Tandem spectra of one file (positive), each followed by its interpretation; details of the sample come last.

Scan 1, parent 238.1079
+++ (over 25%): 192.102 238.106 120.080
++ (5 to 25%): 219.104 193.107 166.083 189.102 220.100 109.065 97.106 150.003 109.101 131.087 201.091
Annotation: Likely formula C12H15NO4 ([M+H]+, ion C12H16NO4+). Likely class: Carboxylic acids and derivatives. Estimated probability 0.91. Observed at 2.8 min.
Possible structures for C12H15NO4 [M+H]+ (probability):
N-lactoyl-phenylalanine, CC(O)C(=O)NC(Cc1ccccc1)C(=O)O: 20%
3-hydroxypropionyl phenylalanine, O=C(CCO)NC(Cc1ccccc1)C(=O)O: 9%
2-[(2-methoxyacetyl)amino]-3-phenylpropanoic acid, COCC(=O)NC(Cc1ccccc1)C(=O)O: 4%
something else: 67%
Fragment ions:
109.065: C7H9O+
109.101: C8H13+
120.080: C8H10N+
131.087: C10H11+
192.102: C11H14NO2+
238.106: C12H16NO4+ precursor

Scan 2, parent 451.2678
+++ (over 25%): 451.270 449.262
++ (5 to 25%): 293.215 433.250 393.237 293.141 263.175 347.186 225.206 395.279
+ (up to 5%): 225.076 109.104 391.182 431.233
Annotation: Unassigned. Observed at 3.6 min.

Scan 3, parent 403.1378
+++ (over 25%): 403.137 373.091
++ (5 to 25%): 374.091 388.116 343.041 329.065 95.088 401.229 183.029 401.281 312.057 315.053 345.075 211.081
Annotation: Likely formula C21H22O8 ([M+H]+, ion C21H23O8+). Likely class: Flavonoids. Estimated probability 0.98. Observed at 4.7 min.
Possible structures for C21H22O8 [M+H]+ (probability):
Nobiletin, COc1ccc(-c2cc(=O)c3c(OC)c(OC)c(OC)c(OC)c3o2)cc1OC: 10%
COc1ccc(OC)c(-c2cc(=O)c3c(OC)c(OC)c(OC)c(OC)c3o2)c1: 6%
something else: 84%
Fragment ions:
183.029: C8H7O5+
211.081: C7H15O7+
315.053: C16H11O7+
329.065: C17H13O7+
373.091: C19H17O8+
403.137: C21H23O8+ precursor

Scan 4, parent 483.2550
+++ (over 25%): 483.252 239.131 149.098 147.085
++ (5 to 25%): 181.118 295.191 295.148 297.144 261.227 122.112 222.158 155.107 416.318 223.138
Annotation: Formula only (level 4): C22H35FN6O3S, [M+H]+. Observed at 5.2 min.
Fragment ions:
147.085: C7H15OS+
181.118: C7H18FN2S+
222.158: C7H20N5O3+
261.227: C15H33OS+
297.144: C15H22FN2OS+
483.252: C22H36FN6O3S+ precursor

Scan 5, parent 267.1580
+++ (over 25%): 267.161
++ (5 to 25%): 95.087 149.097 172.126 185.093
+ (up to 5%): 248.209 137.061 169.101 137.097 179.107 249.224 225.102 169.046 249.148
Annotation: Ion formula C15H23O4+; adduct and structure open. Estimated probability 0.98. Observed at 5.7 min.
Possible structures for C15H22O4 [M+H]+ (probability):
isonordoperoxide, CC1CC(=O)C2=C1C(O)C1(C(C)C)CCC2(C)OO1: 14%
something else: 86%
Fragment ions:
95.087: C7H11+
137.061: C8H9O2+
137.097: C9H13O+
149.097: C10H13O+
169.101: C13H13+
179.107: C11H15O2+
249.148: C15H21O3+
267.161: C15H23O4+ precursor

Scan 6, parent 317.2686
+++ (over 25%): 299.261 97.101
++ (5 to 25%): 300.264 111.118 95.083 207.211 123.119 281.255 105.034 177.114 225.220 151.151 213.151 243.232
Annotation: Likely formula C18H36O4 ([M+H]+, ion C18H37O4+). Estimated probability 0.93. Observed at 6.8 min.
Fragment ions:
97.101: C7H13+
111.118: C8H15+
123.119: C9H15+
207.211: C15H27+
243.232: C15H31O2+
299.261: C18H35O3+

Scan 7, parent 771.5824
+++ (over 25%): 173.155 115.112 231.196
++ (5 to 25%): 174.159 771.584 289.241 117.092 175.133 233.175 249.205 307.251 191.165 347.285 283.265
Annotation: Likely formula C40H82O13 ([M+H]+, ion C40H83O13+). Likely class: Organooxygen compounds. Estimated probability 0.95. Observed at 7.5 min.
Possible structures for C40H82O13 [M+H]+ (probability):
CCCCOC(C)COC(C)COC(C)COC(C)COC(C)COC(C)COC(C)COC(C)COC(C)COC(C)COC(C)COC(C)CO: 14%
CCCCOCC(C)OCC(C)OCC(C)OCC(C)OCC(C)OCC(C)OCC(C)OCC(C)OCC(C)OCC(C)OCC(C)OCC(C)O: 13%
something else: 73%
Fragment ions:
115.112: C7H15O+
117.092: C6H13O2+
173.155: C10H21O2+
175.133: C9H19O3+
191.165: C10H23O3+
231.196: C13H27O3+
233.175: C12H25O4+
283.265: C18H35O2+
307.251: C16H35O5+
771.584: C40H83O13+ precursor

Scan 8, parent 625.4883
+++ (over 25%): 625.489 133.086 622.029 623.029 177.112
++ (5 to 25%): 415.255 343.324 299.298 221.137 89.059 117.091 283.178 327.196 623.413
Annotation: Likely formula C33H68O10 ([M+H]+, ion C33H69O10+). Likely class: Organooxygen compounds. Estimated probability 0.94. Observed at 7.7 min.
Possible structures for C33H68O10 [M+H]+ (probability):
CCCCCCCCCCCCCCCOCCOCCOCCOCCOCCOCCOCCOCCOCCO: 34%
something else: 66%
Fragment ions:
89.059: C4H9O2+
117.091: C6H13O2+
133.086: C6H13O3+
177.112: C8H17O4+
283.178: C12H27O7+
299.298: C19H39O2+
343.324: C21H43O3+
415.255: C18H39O10+
625.489: C33H69O10+ precursor

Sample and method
Source: Homo sapiens
MS platform: maXis
Preparation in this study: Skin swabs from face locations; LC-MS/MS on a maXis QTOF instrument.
Treatment: Colgate facial cleanser
Time: day 1, 0 hours after first use
Material: facial skin swab
Title: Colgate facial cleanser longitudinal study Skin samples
Keywords: Facial cleanser, skin, temporal
Accession: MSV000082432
